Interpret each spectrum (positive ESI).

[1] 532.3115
81.070; 223 [C6H9+]
91.054; 227 [C7H7+]
105.070; 177 [C8H9+]
117.070; 229 [C9H9+]
119.086; 210 [C9H11+]
129.070; 175 [C10H9+]
131.086; 681 [C10H11+]
133.101; 247 [C10H13+]
143.086; 294 [C11H11+]
145.101; 1000 [C11H13+]
159.117; 167 [C12H15+]
169.101; 295 [C13H13+]
183.117; 223 [C14H15+]
184.074; 210 [C9H12O4+•]
185.133; 178 [C14H17+]
187.148; 226 [C14H19+]
201.164; 257 [C15H21+]
211.148; 644 [C16H19+]
225.197; 418
226.200; 239
229.159; 751 [C16H21O+]
321.207; 688 [C19H29O4+]
Annotation: Likely formula C26H42O10 ([M+NH4]+, ion C26H46NO10+). (p = 0.96). It comes off at 8.4 min.

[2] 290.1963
81.070; 91 [C6H9+]
85.065; 154 [C5H9O+]
111.044; 311 [C6H7O2+]
117.070; 105 [C9H9+]
121.101; 193 [C9H13+]
125.060; 344 [C7H9O2+]
131.086; 156 [C10H11+]
135.117; 186 [C10H15+]
145.101; 167 [C11H13+]
149.096; 135 [C10H13O+]
163.112; 1000 [C11H15O+]
177.091; 122 [C11H13O2+]
181.123; 81 [C11H17O2+]
191.107; 358 [C12H15O2+ (C2H13NO3 lost)]
195.138; 640 [C12H19O2+ (C2H9NO3 lost)]
209.117; 697 [C12H17O3+ (C2H11NO2 lost)]
223.133; 121 [C13H19O3+ (CH9NO2 lost)]
230.118; 114
230.154; 152
241.144; 679 [C13H21O4+ (CH7NO lost)]
258.112; 106
272.167; 82
Annotation: Composition C14H28NO5+; not identified further. (p = 1.00). It comes off at 8.4 min.

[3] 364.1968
111.044; 58 [C6H7O2+]
134.096; 42
155.070; 181 [C8H11O3+]
187.097; 1000 [C9H15O4+]
347.186; 51
Annotation: Likely formula C16H26O8 ([M+NH4]+, ion C16H30NO8+). (p = 0.90). It comes off at 8.4 min.
Candidates for C16H26O8 [M+NH4]+, with the chance of each: COC(=O)CCCCC(=O)OCCOC(=O)CCCCC(=O)OC (in silico), p=0.13; COC(=O)CCCCC(=O)COCOC(=O)CCCCC(=O)OC, p=0.05; something else, p=0.82

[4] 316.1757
131.086; 97 [C10H11+]
145.101; 217 [C11H13+]
149.096; 271 [C10H13O+]
161.060; 88 [C10H9O2+]
161.096; 124 [C11H13O+]
163.112; 104 [C11H15O+]
165.091; 688 [C10H13O2+]
189.091; 424 [C12H13O2+]
191.107; 153 [C12H15O2+]
193.086; 82
205.123; 927 [C13H17O2+]
207.102; 197 [C12H15O3+]
217.086; 111 [C13H13O3+ (C2H13NO3 lost)]
221.117; 612 [C13H17O3+ (C2H9NO3 lost)]
223.133; 256 [C13H19O3+ (C2H7NO3 lost)]
225.112; 467 [C12H17O4+ (C3H9NO2 lost)]
235.097; 386 [C13H15O4+ (C2H11NO2 lost)]
249.112; 519 [C14H17O4+ (CH9NO2 lost)]
249.149; 111
267.123; 1000 [C14H19O5+ (CH7NO lost)]
285.134; 333 [C14H21O6+ (CH5N lost)]
299.149; 337 [C15H23O6+ (NH3 lost)]
Annotation: Likely formula C15H22O6 ([M+NH4]+, ion C15H26NO6+). (p = 0.99). It comes off at 8.5 min.

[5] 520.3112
79.055; 151 [C6H7+]
81.070; 283 [C6H9+]
93.070; 242 [C7H9+]
95.086; 211 [C7H11+]
97.065; 174 [C6H9O+]
105.070; 155 [C8H9+]
107.086; 212 [C8H11+]
109.065; 151 [C7H9O+]
109.101; 150 [C8H13+]
119.086; 159 [C9H11+]
121.101; 207 [C9H13+]
123.081; 127 [C8H11O+]
133.101; 218 [C10H13+]
145.101; 162 [C11H13+]
147.117; 169 [C11H15+]
149.096; 150 [C10H13O+]
159.117; 131 [C12H15+]
161.096; 164 [C11H13O+]
171.117; 127 [C13H15+]
249.186; 158 [C16H25O2+]
323.223; 1000 [C19H31O4+]
485.264; 173
Annotation: Likely formula C25H42O10 ([M+NH4]+, ion C25H46NO10+). (p = 0.96). It comes off at 8.5 min.

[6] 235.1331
93.070; 97 [C7H9+]
105.070; 167 [C8H9+]
107.086; 141 [C8H11+]
119.086; 228 [C9H11+]
123.044; 322 [C7H7O2+]
133.101; 342 [C10H13+]
135.081; 101 [C9H11O+]
143.086; 138 [C11H11+ (C3H8O3 lost)]
147.081; 134 [C10H11O+ (C4H8O2 lost)]
147.117; 145 [C11H15+ (C3H4O3 lost)]
151.076; 137 [C9H11O2+ (C5H8O lost)]
157.101; 170 [C12H13+ (C2H6O3 lost)]
161.096; 587 [C11H13O+ (C3H6O2 lost)]
161.133; 118
175.112; 1000 [C12H15O+ (C2H4O2 lost)]
179.107; 183
189.128; 197
193.123; 92
203.107; 465 [C13H15O2+ (CH4O lost)]
207.138; 125 [C13H19O2+ (CO lost)]
217.124; 135
235.133; 989 [C14H19O3+ (precursor)]
Annotation: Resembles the [M+H-2H2O]+ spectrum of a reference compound (COC(=O)C1=CC(O)C23OC1CC2(C)CCC(C(C)C)O3, m/z 261.1485); the precursor differs by -C2H2. 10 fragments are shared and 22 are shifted. That gives C14H19O3+. Treat the relationship as a lead only. It comes off at 8.6 min.

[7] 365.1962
81.070; 193 [C6H9+]
91.054; 298 [C7H7+]
93.070; 150 [C7H9+]
95.049; 1000 [C6H7O+]
105.070; 121 [C8H9+]
107.086; 103 [C8H11+]
109.065; 292 [C7H9O+]
119.086; 295 [C9H11+]
137.060; 224 [C8H9O2+]
147.081; 170 [C10H11O+]
151.075; 122 [C9H11O2+]
155.071; 155 [C8H11O3+]
157.101; 100 [C12H13+]
165.091; 596 [C10H13O2+]
169.086; 660 [C9H13O3+]
231.112; 108
287.164; 115 [C18H23O3+ (C2H6O3 lost)]
305.149; 256
316.227; 204
333.253; 237
347.185; 107 [C20H27O5+ (H2O lost)]
348.188; 102
Annotation: Composition C20H29O6+; not identified further. (p = 1.00). It comes off at 8.6 min.

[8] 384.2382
79.054; 445 [C6H7+]
81.070; 527 [C6H9+]
91.054; 706 [C7H7+]
93.070; 542 [C7H9+]
105.070; 719 [C8H9+]
107.086; 356 [C8H11+]
117.070; 531 [C9H9+]
119.086; 649 [C9H11+]
129.070; 369 [C10H9+]
131.086; 577 [C10H11+]
133.101; 395 [C10H13+]
143.086; 343 [C11H11+]
145.101; 729 [C11H13+]
147.117; 1000 [C11H15+]
157.101; 389 [C12H13+]
159.117; 491 [C12H15+]
169.101; 476 [C13H13+]
171.117; 326 [C13H15+]
183.117; 409 [C14H15+]
187.112; 549 [C13H15O+]
201.127; 364 [C14H17O+]
219.138; 566 [C14H19O2+]
Annotation: Likely formula C20H30O6 ([M+NH4]+, ion C20H34NO6+). (p = 0.98). It comes off at 8.6 min.

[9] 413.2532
81.070; 351 [C6H9+]
83.049; 409 [C5H7O+]
85.029; 843 [C4H5O2+]
93.070; 297 [C7H9+]
95.049; 431 [C6H7O+]
95.086; 406 [C7H11+]
97.065; 302 [C6H9O+]
105.070; 328 [C8H9+]
107.086; 380 [C8H11+]
109.065; 323 [C7H9O+]
119.086; 294 [C9H11+]
121.065; 293 [C8H9O+]
121.101; 401 [C9H13+]
123.081; 315 [C8H11O+]
133.101; 335 [C10H13+]
135.080; 312 [C9H11O+]
145.102; 305 [C11H13+]
149.096; 321 [C10H13O+]
165.091; 474 [C10H13O2+]
175.112; 483 [C12H15O+]
221.117; 1000 [C13H17O3+]
395.242; 475
Annotation: Ion formula probably C22H37O7+. (p = 0.83). It comes off at 8.6 min.

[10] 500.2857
79.054; 189 [C6H7+]
81.070; 221 [C6H9+]
91.054; 385 [C7H7+]
93.070; 218 [C7H9+]
105.070; 266 [C8H9+]
117.070; 254 [C9H9+]
119.086; 253 [C9H11+]
129.070; 241 [C10H9+]
131.086; 614 [C10H11+]
133.101; 286 [C10H13+]
141.070; 219 [C11H9+]
143.086; 313 [C11H11+]
145.101; 1000 [C11H13+]
155.086; 199 [C12H11+]
159.117; 197 [C12H15+]
169.101; 418 [C13H13+]
183.117; 241 [C14H15+]
185.133; 180 [C14H17+]
187.148; 280 [C14H19+]
201.164; 204 [C15H21+]
211.148; 379 [C16H19+]
229.159; 263 [C16H21O+]
Annotation: Likely formula C25H38O9 ([M+NH4]+, ion C25H42NO9+). (p = 0.99). It comes off at 8.6 min.

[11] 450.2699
81.070; 90 [C6H9+]
83.049; 119 [C5H7O+]
97.065; 95 [C6H9O+]
101.060; 202 [C5H9O2+]
111.044; 694 [C6H7O2+]
113.060; 100 [C6H9O2+]
114.091; 103
115.075; 200 [C6H11O2+]
119.086; 94 [C9H11+]
129.055; 469 [C6H9O3+]
135.081; 90 [C9H11O+]
143.070; 716 [C7H11O3+]
145.134; 95
147.065; 161 [C6H11O4+]
161.081; 638 [C7H13O4+]
183.102; 198 [C10H15O3+]
201.112; 370 [C10H17O4+]
215.128; 1000 [C11H19O4+]
361.186; 133 [C17H29O8+ (C4H11NO lost)]
414.216; 146
415.211; 118
433.228; 101
Annotation: Likely formula C21H36O9 ([M+NH4]+, ion C21H40NO9+). (p = 0.98). It comes off at 8.6 min.

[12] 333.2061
81.070; 424 [C6H9+]
93.070; 417 [C7H9+]
95.086; 509 [C7H11+]
97.065; 785 [C6H9O+]
107.086; 436 [C8H11+]
109.065; 490 [C7H9O+]
109.101; 439 [C8H13+]
113.060; 524 [C6H9O2+]
119.086; 451 [C9H11+]
145.101; 508 [C11H13+]
149.096; 489 [C10H13O+]
157.101; 442 [C12H13+]
159.117; 526 [C12H15+]
171.117; 410 [C13H15+]
199.112; 401 [C14H15O+]
217.086; 429 [C13H13O3+]
273.149; 418 [C17H21O3+ (C3H8O lost)]
297.185; 445 [C20H25O2+ (2 H2O lost)]
301.144; 806
315.159; 431
315.196; 850 [C20H27O3+ (H2O lost)]
333.207; 1000 [C20H29O4+ (precursor)]
Annotation: Composition C20H29O4+; not identified further. (p = 1.00). It comes off at 8.6 min.

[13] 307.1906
81.070; 332 [C6H9+]
93.070; 398 [C7H9+]
95.086; 384 [C7H11+]
107.086; 473 [C8H11+]
109.065; 384 [C7H9O+]
109.101; 361
119.086; 387 [C9H11+]
121.101; 491 [C9H13+]
135.081; 367 [C9H11O+]
145.102; 453 [C11H13+]
159.117; 495 [C12H15+]
163.076; 402
173.096; 335 [C12H13O+]
187.112; 481 [C13H15O+]
201.127; 328 [C14H17O+]
215.107; 421
229.123; 372 [C15H17O2+ (C3H10O2 lost)]
247.133; 428 [C15H19O3+ (C3H8O lost)]
271.170; 410 [C18H23O2+ (2 H2O lost)]
275.128; 384
289.180; 887 [C18H25O3+ (H2O lost)]
307.190; 1000 [C18H27O4+ (precursor)]
Annotation: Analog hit: Damsin | C=C1C(=O)OC2C1CCC(C)C1CCC(=O)C12C | [M+H]+ | delta +58.0419 | +C3H6O. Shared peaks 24, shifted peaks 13. So [M+H]+ of C18H26O4. The formula is firmer than the structure. It comes off at 8.7 min.

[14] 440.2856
81.070; 95 [C6H9+]
83.086; 207 [C6H11+]
89.060; 260 [C4H9O2+]
95.086; 59 [C7H11+]
97.101; 415 [C7H13+]
107.086; 95 [C8H11+]
109.101; 58 [C8H13+]
117.055; 690 [C5H9O3+]
125.096; 678 [C8H13O+]
129.091; 77 [C7H13O2+]
133.086; 260 [C6H13O3+]
139.112; 60 [C9H15O+]
157.123; 1000 [C9H17O2+]
161.081; 55 [C7H13O4+]
169.123; 146 [C10H17O2+]
171.138; 63 [C10H19O2+]
183.138; 63 [C11H19O2+]
239.149; 144 [C10H23O6+]
267.144; 247 [C11H23O7+]
345.170; 55
391.171; 72
405.184; 60
Annotation: Likely formula C20H38O9 ([M+NH4]+, ion C20H42NO9+). (p = 1.00). It comes off at 8.8 min.

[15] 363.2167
81.070; 273 [C6H9+]
93.070; 281 [C7H9+]
101.060; 237 [C5H9O2+]
105.070; 255 [C8H9+]
107.086; 430 [C8H11+]
109.065; 255 [C7H9O+]
119.086; 273 [C9H11+]
121.065; 222 [C8H9O+]
121.101; 229 [C9H13+]
125.096; 227 [C8H13O+]
131.086; 223 [C10H11+]
133.101; 295 [C10H13+]
145.101; 226 [C11H13+]
161.096; 386 [C11H13O+]
179.107; 246 [C11H15O2+]
187.112; 220 [C13H15O+]
189.091; 314 [C12H13O2+]
221.117; 1000 [C13H17O3+]
285.149; 240 [C18H21O3+ (C3H10O2 lost)]
313.180; 228 [C20H25O3+ (CH6O2 lost)]
345.206; 644 [C21H29O4+ (H2O lost)]
363.216; 580 [C21H31O5+ (precursor)]
Annotation: Likely formula C21H30O5 ([M+H]+, ion C21H31O5+). (p = 0.85). It comes off at 8.8 min.

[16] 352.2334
83.086; 91 [C6H11+]
97.101; 401 [C7H13+]
107.086; 71 [C8H11+]
117.055; 422 [C5H9O3+]
119.086; 49 [C9H11+]
125.096; 690 [C8H13O+]
145.101; 43 [C11H13+]
157.123; 1000 [C9H17O2+]
169.123; 59 [C10H17O2+]
179.092; 153 [C7H15O5+]
201.164; 475 [C15H21+]
229.159; 459
247.169; 84
271.206; 92
299.200; 246
303.158; 44
317.175; 55
317.211; 339
335.185; 58
335.222; 116
Annotation: Likely formula C16H30O7 ([M+NH4]+, ion C16H34NO7+). (p = 0.96). It comes off at 8.8 min.

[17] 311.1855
81.070; 347 [C6H9+]
93.070; 358 [C7H9+]
95.086; 452 [C7H11+]
101.060; 719 [C5H9O2+]
105.070; 349 [C8H9+]
107.086; 490 [C8H11+]
109.065; 535 [C7H9O+]
119.085; 357 [C9H11+]
121.101; 573 [C9H13+]
129.055; 1000 [C6H9O3+]
145.101; 411 [C11H13+]
149.096; 420 [C10H13O+]
167.107; 438 [C10H15O2+]
191.107; 367 [C12H15O2+]
201.128; 596 [C14H17O+]
203.089; 447
218.154; 696
233.154; 642 [C15H21O2+ (C2H6O3 lost)]
237.132; 457
255.160; 608 [C14H23O4+ (C3H4O lost)]
261.149; 717 [C16H21O3+ (CH6O2 lost)]
279.159; 677 [C16H23O4+ (CH4O lost)]
Annotation: Composition C17H27O5+; not identified further. (p = 0.91). It comes off at 8.8 min.

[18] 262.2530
79.054; 31 [C6H7+]
81.070; 144 [C6H9+]
83.086; 29 [C6H11+]
91.054; 29 [C7H7+]
93.070; 116 [C7H9+]
95.086; 180 [C7H11+]
105.070; 134 [C8H9+]
107.086; 180 [C8H11+]
109.101; 68 [C8H13+]
119.086; 114 [C9H11+]
121.101; 121 [C9H13+]
123.117; 41 [C9H15+]
124.112; 90 [C8H14N+]
133.101; 58 [C10H13+]
135.117; 63 [C10H15+]
138.128; 46 [C9H16N+]
147.117; 28 [C11H15+]
149.133; 71 [C11H17+]
161.133; 27 [C12H17+]
163.148; 29 [C12H19+ (C6H13N lost)]
245.227; 79 [C18H29+ (NH3 lost)]
262.253; 1000 [C18H32N+ (precursor)]
Annotation: Composition C18H32N+; not identified further. (p = 1.00). It comes off at 8.8 min.

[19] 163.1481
79.054; 173 [C6H7+ (C6H12 lost)]
81.070; 259 [C6H9+ (C6H10 lost)]
83.086; 47 [C6H11+ (C6H8 lost)]
91.054; 65 [C7H7+ (C5H12 lost)]
93.070; 304 [C7H9+ (C5H10 lost)]
95.049; 20
95.086; 308 [C7H11+ (C5H8 lost)]
105.070; 32 [C8H9+ (C4H10 lost)]
107.049; 65
107.086; 498 [C8H11+ (C4H8 lost)]
117.070; 35
119.086; 39 [C9H11+ (C3H8 lost)]
121.065; 26
121.101; 461 [C9H13+ (C3H6 lost)]
135.081; 99
135.117; 145 [C10H15+ (C2H4 lost)]
145.101; 60
163.148; 1000 [C12H19+ (precursor)]
Annotation: Composition C12H19+; not identified further. May be an in-source fragment. (p = 1.00). It comes off at 9.0 min.

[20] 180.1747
79.055; 35 [C6H7+]
81.070; 63 [C6H9+ (C6H13N lost)]
82.065; 26 [C5H8N+ (C7H14 lost)]
84.081; 41 [C5H10N+ (C7H12 lost)]
91.892; 25
93.070; 33 [C7H9+ (C5H13N lost)]
95.086; 49 [C7H11+ (C5H11N lost)]
96.081; 45 [C6H10N+ (C6H12 lost)]
97.101; 27 [C7H13+ (C5H9N lost)]
98.097; 18 [C6H12N+ (C6H10 lost)]
107.086; 88 [C8H11+ (C4H11N lost)]
109.101; 20 [C8H13+ (C4H9N lost)]
110.060; 39
110.097; 41 [C7H12N+ (C5H10 lost)]
120.089; 41
121.101; 57 [C9H13+ (C3H9N lost)]
124.112; 26 [C8H14N+ (C4H8 lost)]
134.105; 23
135.117; 24 [C10H15+ (C2H7N lost)]
138.128; 27 [C9H16N+ (C3H6 lost)]
163.148; 57 [C12H19+ (NH3 lost)]
180.175; 1000 [C12H22N+ (precursor)]
Annotation: Composition C12H22N+; not identified further. May be an in-source fragment. (p = 1.00). It comes off at 9.0 min.

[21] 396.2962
81.070; 242 [C6H9+]
89.060; 256 [C4H9O2+]
93.070; 270 [C7H9+]
95.086; 233 [C7H11+]
101.060; 196 [C5H9O2+]
107.086; 285 [C8H11+]
109.065; 185 [C7H9O+]
119.086; 247 [C9H11+]
121.101; 183 [C9H13+]
127.075; 337 [C7H11O2+]
135.117; 472 [C10H15+]
145.101; 190 [C11H13+]
153.128; 672 [C10H17O+]
185.154; 1000 [C11H21O2+]
195.123; 381 [C8H19O5+]
283.169; 196
301.180; 226
329.175; 320
347.185; 409
361.201; 457
379.174; 184
379.213; 237
Annotation: Likely formula C19H38O7 ([M+NH4]+, ion C19H42NO7+). (p = 0.93). It comes off at 9.0 min.

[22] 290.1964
109.101; 84 [C8H13+]
111.044; 210 [C6H7O2+]
121.101; 45 [C9H13+]
135.117; 68 [C10H15+]
145.101; 60 [C11H13+]
147.117; 47 [C11H15+]
153.128; 169 [C10H17O+]
163.112; 326 [C11H15O+]
173.096; 71 [C12H13O+]
181.122; 415 [C11H17O2+]
191.107; 546 [C12H15O2+ (C2H13NO3 lost)]
209.117; 391 [C12H17O3+ (C2H11NO2 lost)]
227.128; 1000 [C12H19O4+ (C2H9NO lost)]
241.144; 516
Annotation: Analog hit: 4-Oxododecanedioic acid | O=C(O)CCCCCCCC(=O)CCC(=O)O | [M+NH4]+ | delta +28.0313 | +C2H4. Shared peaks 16, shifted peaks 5. Ion C14H28NO5+, neutral C14H24O5. The link is tentative. It comes off at 9.0 min.

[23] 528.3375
81.070; 134 [C6H9+]
87.044; 145 [C4H7O2+]
89.060; 650 [C4H9O2+]
93.070; 161 [C7H9+]
95.086; 174 [C7H11+]
97.065; 154 [C6H9O+]
97.102; 196 [C7H13+]
107.086; 170 [C8H11+]
109.101; 105 [C8H13+]
117.055; 237 [C5H9O3+]
119.086; 110 [C9H11+]
125.096; 303 [C8H13O+]
133.086; 474 [C6H13O3+]
135.117; 467 [C10H15+]
145.086; 293 [C7H13O3+]
153.128; 700 [C10H17O+]
157.123; 382 [C9H17O2+]
169.123; 123 [C10H17O2+]
184.073; 138 [C9H12O4+•]
185.154; 1000 [C11H21O2+]
197.154; 165 [C12H21O2+]
327.202; 309 [C14H31O8+]
Annotation: Likely formula C24H46O11 ([M+NH4]+, ion C24H50NO11+). (p = 0.91). It comes off at 9.1 min.

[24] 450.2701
83.049; 61 [C5H7O+]
101.060; 66 [C5H9O2+]
111.044; 286 [C6H7O2+]
115.075; 50 [C6H11O2+]
129.055; 136 [C6H9O3+]
143.070; 111 [C7H11O3+]
161.081; 47 [C7H13O4+]
201.112; 202 [C10H17O4+]
215.128; 1000 [C11H19O4+]
273.170; 395 [C14H25O5+]
288.289; 45 [C17H38NO2+]
401.220; 68
415.239; 82
Annotation: Likely formula C21H36O9 ([M+NH4]+, ion C21H40NO9+). (p = 0.97). It comes off at 9.1 min.

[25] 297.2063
119.086; 42 [C9H11+]
131.086; 46 [C10H11+]
137.079; 41
145.101; 178 [C11H13+]
159.117; 175 [C12H15+]
163.112; 45 [C11H15O+]
191.107; 132
201.164; 192 [C15H21+ (C2H8O4 lost)]
205.123; 95
205.159; 162 [C14H21O+ (C3H8O3 lost)]
219.175; 140 [C15H23O+ (C2H6O3 lost)]
247.170; 1000 [C16H23O2+ (CH6O2 lost)]
279.196; 191 [C17H27O3+ (H2O lost)]
Annotation: Composition C17H29O4+; not identified further. (p = 1.00). It comes off at 9.1 min.

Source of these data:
Source given for the study: Ocean Environmental Samples
Mass spectrometer: Q Exactive
Method: Q Exactive
Title: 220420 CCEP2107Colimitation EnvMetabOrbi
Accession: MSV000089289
